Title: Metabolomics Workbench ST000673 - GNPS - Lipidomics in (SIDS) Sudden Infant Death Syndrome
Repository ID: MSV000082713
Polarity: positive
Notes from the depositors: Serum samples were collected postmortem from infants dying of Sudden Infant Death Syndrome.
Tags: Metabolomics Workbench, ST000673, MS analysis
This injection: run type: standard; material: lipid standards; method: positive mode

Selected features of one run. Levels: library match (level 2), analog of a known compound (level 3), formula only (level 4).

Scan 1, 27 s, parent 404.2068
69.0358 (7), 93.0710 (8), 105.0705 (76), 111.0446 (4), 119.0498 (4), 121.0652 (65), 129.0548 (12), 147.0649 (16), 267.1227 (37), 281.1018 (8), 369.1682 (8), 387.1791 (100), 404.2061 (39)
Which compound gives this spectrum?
C22H30NO6+; most likely C22H26O6 as [M+NH4]+. No structure assigned. (p = 0.99).
Chance of each structure for C22H26O6 [M+NH4]+: 0.47 Cc1ccc(C2OC3COC(c4ccc(C)cc4)OC3C(C(O)CO)O2)cc1; 0.06 Cc1cccc(C2OC3COC(c4cccc(C)c4)OC3C(C(O)CO)O2)c1; 0.05 Cc1ccccc1C1OC2COC(c3ccccc3C)OC2C(C(O)CO)O1; 0.04 Cc1ccc(C2OCC(C3OC(c4ccc(C)cc4)OC3C(O)CO)O2)cc1; 0.38 something else
Fragment ions: 93.0710: C7H9+; 105.0705: C8H9+; 119.0498: C8H7O+; 121.0652: C8H9O+; 129.0548: C6H9O3+; 147.0649: C6H11O4+; 267.1227: C14H19O5+; 281.1018: C14H17O6+; 369.1682: C22H25O5+; 387.1791: C22H27O6+; 404.2061: C22H30NO6+ (precursor)

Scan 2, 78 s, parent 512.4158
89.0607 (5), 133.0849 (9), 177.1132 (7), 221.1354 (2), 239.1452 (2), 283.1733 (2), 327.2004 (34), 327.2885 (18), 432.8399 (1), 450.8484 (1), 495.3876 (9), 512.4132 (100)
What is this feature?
C26H58NO8+; most likely C26H54O8 as [M+NH4]+. No structure assigned. (p = 0.94).
Chance of each structure for C26H54O8 [M+NH4]+: 0.13 Dodecylheptaglycol, CCCCCCCCCCCCOCCOCCOCCOCCOCCOCCOCCO; 0.07 CCCCCCCCCCC(C)OCCOCCOCCOCCOCCOCCOCCO (in silico); 0.06 CCCCCCCC(CCCC)OCCOCCOCCOCCOCCOCCOCCO; 0.74 something else
Fragment ions: 89.0607: C4H9O2+; 133.0849: C6H13O3+; 177.1132: C8H17O4+; 283.1733: C12H27O7+; 327.2004: C14H31O8+; 495.3876: C26H55O8+; 512.4132: C26H58NO8+ (precursor)

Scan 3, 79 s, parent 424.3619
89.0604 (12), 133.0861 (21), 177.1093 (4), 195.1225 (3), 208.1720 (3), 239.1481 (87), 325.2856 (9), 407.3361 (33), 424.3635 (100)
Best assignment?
[M+NH4]+ of C22H46O6: Laureth-5, CCCCCCCCCCCCOCCOCCOCCOCCOCCO, or an isomer much like it. (p = 0.94).
Chance of each structure for C22H46O6 [M+NH4]+: 0.38 Laureth-5, CCCCCCCCCCCCOCCOCCOCCOCCOCCO; 0.04 CCCCCCCCCCC(C)OCCOCCOCCOCCOCCO; 0.58 something else
Fragment ions: 239.1481: C10H23O6+; 407.3361: C22H47O6+; 424.3635: C22H50NO6+ (precursor)

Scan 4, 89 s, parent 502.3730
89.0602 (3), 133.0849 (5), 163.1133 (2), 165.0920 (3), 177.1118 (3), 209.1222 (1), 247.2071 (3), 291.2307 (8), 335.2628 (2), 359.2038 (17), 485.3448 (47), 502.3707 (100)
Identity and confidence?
C27H52NO7+; most likely C27H48O7 as [M+NH4]+. No structure assigned. (p = 0.90).
Chance of each structure for C27H48O7 [M+NH4]+: 0.13 CCCCCCC(C)(C)c1ccc(OCCOCCOCCOCCOCCOCCO)cc1; 0.12 CCCCCCCCCc1ccc(OCCOCCOCCOCCOCCOCCO)cc1; 0.75 something else
Fragment ions: 165.0920: C10H13O2+; 247.2071: C17H27O+; 359.2038: C18H31O7+; 485.3448: C27H49O7+; 502.3707: C27H52NO7+ (precursor)

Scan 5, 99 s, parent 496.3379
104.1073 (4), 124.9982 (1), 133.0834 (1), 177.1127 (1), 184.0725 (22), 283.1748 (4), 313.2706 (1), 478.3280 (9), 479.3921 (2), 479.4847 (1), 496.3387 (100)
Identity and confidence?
LPC 16:0, C24H50NO7P, [M+H]+; lysophosphatidylcholine by its class-specific fragments.
Fragment ions: 104.1073: C5H14NO+; 184.0725: C5H15NO4P+; 478.3280: C24H49NO6P+; 496.3387: C24H51NO7P+ (precursor)

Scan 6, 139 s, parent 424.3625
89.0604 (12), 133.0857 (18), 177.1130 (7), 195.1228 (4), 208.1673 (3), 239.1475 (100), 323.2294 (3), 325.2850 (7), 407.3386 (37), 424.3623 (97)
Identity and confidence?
[M+NH4]+ of C22H46O6: Laureth-5, CCCCCCCCCCCCOCCOCCOCCOCCOCCO, or an isomer much like it. (p = 0.95).
Chance of each structure for C22H46O6 [M+NH4]+: 0.39 Laureth-5, CCCCCCCCCCCCOCCOCCOCCOCCOCCO; 0.04 CCCCCCCCCCC(C)OCCOCCOCCOCCOCCO; 0.57 something else
Fragment ions: 239.1475: C10H23O6+; 407.3386: C22H47O6+; 424.3623: C22H50NO6+ (precursor)

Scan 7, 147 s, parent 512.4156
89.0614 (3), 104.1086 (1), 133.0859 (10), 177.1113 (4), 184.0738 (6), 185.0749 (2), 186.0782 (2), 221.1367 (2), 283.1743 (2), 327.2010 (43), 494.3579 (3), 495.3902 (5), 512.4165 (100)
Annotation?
C26H58NO8+; most likely C26H54O8 as [M+NH4]+. No structure assigned. (p = 0.94).
Chance of each structure for C26H54O8 [M+NH4]+: 0.14 Dodecylheptaglycol, CCCCCCCCCCCCOCCOCCOCCOCCOCCOCCOCCO; 0.07 CCCCCCCCCCC(C)OCCOCCOCCOCCOCCOCCOCCO (in silico); 0.06 CCCCCCCC(CCCC)OCCOCCOCCOCCOCCOCCOCCO; 0.73 something else
Fragment ions: 133.0859: C6H13O3+; 177.1113: C8H17O4+; 184.0738: C9H12O4+•; 221.1367: C10H21O5+; 283.1743: C12H27O7+; 327.2010: C14H31O8+; 495.3902: C26H55O8+; 512.4165: C26H58NO8+ (precursor)

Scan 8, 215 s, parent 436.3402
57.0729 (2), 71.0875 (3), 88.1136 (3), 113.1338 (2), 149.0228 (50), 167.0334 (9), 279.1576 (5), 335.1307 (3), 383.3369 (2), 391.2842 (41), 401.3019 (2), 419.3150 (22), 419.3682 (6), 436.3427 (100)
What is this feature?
C26H46NO4+; most likely C26H42O4 as [M+NH4]+. No structure assigned. (p = 0.92).
Fragment ions: 149.0228: C8H5O3+; 167.0334: C8H7O4+; 279.1576: C16H23O4+; 391.2842: C24H39O4+; 419.3150: C26H43O4+; 436.3427: C26H46NO4+ (precursor)

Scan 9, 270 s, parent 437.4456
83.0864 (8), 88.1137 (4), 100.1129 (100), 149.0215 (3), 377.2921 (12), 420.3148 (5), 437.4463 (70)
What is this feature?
C28H57N2O+; most likely C28H56N2O as [M+H]+. No structure assigned. (p = 0.95).
Fragment ions: 83.0864: C6H11+; 100.1129: C6H14N+; 437.4463: C28H57N2O+ (precursor)

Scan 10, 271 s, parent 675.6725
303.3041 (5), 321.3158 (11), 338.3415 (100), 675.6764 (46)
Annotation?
Composition C44H87N2O2+; not identified further. (p = 0.98).
Fragment ions: 303.3041: C22H39+; 321.3158: C22H41O+; 338.3415: C22H44NO+; 675.6764: C44H87N2O2+ (precursor)

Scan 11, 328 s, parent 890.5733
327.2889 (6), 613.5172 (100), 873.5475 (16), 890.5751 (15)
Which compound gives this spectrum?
C46H85NO13P+; most likely C46H81O13P as [M+NH4]+. No structure assigned. (p = 0.99).
Fragment ions: 327.2889: C20H39O3+; 613.5172: C40H69O4+; 873.5475: C46H82O13P+; 890.5751: C46H85NO13P+ (precursor)

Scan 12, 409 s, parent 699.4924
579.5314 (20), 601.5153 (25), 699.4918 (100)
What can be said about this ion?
C37H73NaO8P+; most likely C37H73O8P as [M+Na]+. No structure assigned. Class: Glycerophospholipids. (p = 0.99).
Fragment ions: 579.5314: C35H72NaO4+; 601.5153: C37H70NaO4+; 699.4918: C37H73NaO8P+ (precursor)

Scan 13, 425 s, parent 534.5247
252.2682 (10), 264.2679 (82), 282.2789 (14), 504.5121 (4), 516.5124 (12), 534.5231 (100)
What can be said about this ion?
Composition C35H68NO2+; not identified further. (p = 1.00).
Fragment ions: 252.2682: C17H34N+; 264.2679: C18H34N+; 282.2789: C18H36NO+; 504.5121: C34H66NO+; 516.5124: C35H66NO+; 534.5231: C35H68NO2+ (precursor)

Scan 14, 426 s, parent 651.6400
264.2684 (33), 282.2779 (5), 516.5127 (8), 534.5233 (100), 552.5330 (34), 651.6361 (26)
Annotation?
Lipid Cer 41:2;O2 (C41H79NO3, [M+NH4]+); chains and positions are not fixed. (p = 0.91).
Fragment ions: 264.2684: C18H34N+; 282.2779: C18H36NO+; 534.5233: C35H68NO2+; 552.5330: C35H70NO3+; 651.6361: C41H83N2O3+ (precursor)

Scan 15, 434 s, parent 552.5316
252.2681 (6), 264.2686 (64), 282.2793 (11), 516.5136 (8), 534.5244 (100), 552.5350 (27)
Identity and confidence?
Level 3: Cer 18:1;O2/17:0 | C35H69NO3 | [M+H]+.
Fragment ions: 252.2681: C17H34N+; 264.2686: C18H34N+; 282.2793: C18H36NO+; 516.5136: C35H66NO+; 534.5244: C35H68NO2+; 552.5350: C35H70NO3+ (precursor)

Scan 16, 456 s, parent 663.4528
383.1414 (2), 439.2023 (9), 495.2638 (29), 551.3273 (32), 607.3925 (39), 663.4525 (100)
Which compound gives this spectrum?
C42H63O4P, seen as [M+H]+. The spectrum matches Tris(2,4-di-tert-butylphenyl)phosphate, CC(C)(C)c1ccc(OP(=O)(Oc2ccc(C(C)(C)C)cc2C(C)(C)C)Oc2ccc(C(C)(C)C)cc2C(C)(C)C)c(C(C)(C)C)c1 (MSI level 2). A positional isomer or stereoisomer could give the same spectrum.
Fragment ions: 383.1414: C22H24O4P+; 439.2023: C26H32O4P+; 495.2638: C30H40O4P+; 551.3273: C34H48O4P+; 607.3925: C38H56O4P+; 663.4525: C42H64O4P+ (precursor)

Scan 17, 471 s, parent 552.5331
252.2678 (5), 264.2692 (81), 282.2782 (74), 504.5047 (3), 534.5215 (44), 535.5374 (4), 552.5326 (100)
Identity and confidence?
ceramide; Cer 18:1;O2/17:0; C35H69NO3; [M+H]+.
Fragment ions: 252.2678: C17H34N+; 264.2692: C18H34N+; 282.2782: C18H36NO+; 534.5215: C35H68NO2+; 552.5326: C35H70NO3+ (precursor)

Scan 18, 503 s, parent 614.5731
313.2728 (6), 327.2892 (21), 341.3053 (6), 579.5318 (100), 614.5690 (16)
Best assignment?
[M+NH4]+ of DG 17:0_17:0, C37H72O5 (rule-based lipid annotation). Branching and the place of the chain on the backbone are not determined.
Fragment ions: 313.2728: C19H37O3+; 327.2892: C20H39O3+; 341.3053: C21H41O3+; 579.5318: C37H71O4+; 614.5690: C37H76NO5+ (precursor)

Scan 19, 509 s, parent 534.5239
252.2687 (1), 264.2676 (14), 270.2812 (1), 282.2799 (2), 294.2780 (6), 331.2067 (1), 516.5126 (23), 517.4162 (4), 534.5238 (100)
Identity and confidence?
Cer 18:1;O2/17:0, C35H69NO3, [M+H-H2O]+; ceramide by its class-specific fragments. Double-bond positions are not determined.
Fragment ions: 252.2687: C17H34N+; 264.2676: C18H34N+; 282.2799: C18H36NO+; 294.2780: C19H36NO+; 516.5126: C35H66NO+; 534.5238: C35H68NO2+ (precursor)

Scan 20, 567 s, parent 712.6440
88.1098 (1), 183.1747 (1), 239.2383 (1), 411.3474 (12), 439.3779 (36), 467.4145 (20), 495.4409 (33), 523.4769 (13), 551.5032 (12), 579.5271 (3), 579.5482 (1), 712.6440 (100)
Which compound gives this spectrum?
Lipid: TG 40:0 (C43H82O6, [M+NH4]+).
Fragment ions: 411.3474: C25H47O4+; 439.3779: C27H51O4+; 495.4409: C31H59O4+; 551.5032: C35H67O4+; 712.6440: C43H86NO6+ (precursor)

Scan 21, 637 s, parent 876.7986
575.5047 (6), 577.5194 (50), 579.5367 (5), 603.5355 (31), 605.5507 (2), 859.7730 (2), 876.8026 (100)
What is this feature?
[M+NH4]+ of TG 52:2, C55H102O6 (rule-based lipid annotation). Only the total of carbons and double bonds is known.
Fragment ions: 575.5047: C37H67O4+; 577.5194: C37H69O4+; 579.5367: C37H71O4+; 603.5355: C39H71O4+; 876.8026: C55H106NO6+ (precursor)

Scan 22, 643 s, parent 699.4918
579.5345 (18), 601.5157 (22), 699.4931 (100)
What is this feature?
C37H73NaO8P+; most likely C37H73O8P as [M+Na]+. No structure assigned. (p = 0.99).
Fragment ions: 579.5345: C35H72NaO4+; 601.5157: C37H70NaO4+; 699.4931: C37H73NaO8P+ (precursor)

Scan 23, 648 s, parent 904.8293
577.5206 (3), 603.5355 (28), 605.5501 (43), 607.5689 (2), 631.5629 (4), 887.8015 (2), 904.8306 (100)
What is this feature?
triacylglycerol; TG 54:2; C57H106O6; [M+NH4]+. Only the total of carbons and double bonds is known.
Fragment ions: 577.5206: C37H69O4+; 603.5355: C39H71O4+; 605.5501: C39H73O4+; 607.5689: C39H75O4+; 631.5629: C41H75O4+; 887.8015: C57H107O6+; 904.8306: C57H110NO6+ (precursor)

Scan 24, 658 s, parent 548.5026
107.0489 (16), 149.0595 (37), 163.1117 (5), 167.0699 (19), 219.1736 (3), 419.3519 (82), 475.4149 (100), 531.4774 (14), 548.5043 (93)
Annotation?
Composition C35H66NO3+; not identified further. (p = 1.00).
Fragment ions: 107.0489: C7H7O+; 149.0595: C9H9O2+; 163.1117: C11H15O+; 167.0699: C9H11O3+; 419.3519: C27H47O3+; 475.4149: C31H55O3+; 531.4774: C35H63O3+; 548.5043: C35H66NO3+ (precursor)

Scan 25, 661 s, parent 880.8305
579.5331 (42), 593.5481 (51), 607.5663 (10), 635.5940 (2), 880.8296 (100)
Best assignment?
Lipid: TG 52:0 (C55H106O6, [M+NH4]+).
Fragment ions: 579.5331: C37H71O4+; 593.5481: C38H73O4+; 607.5663: C39H75O4+; 880.8296: C55H110NO6+ (precursor)
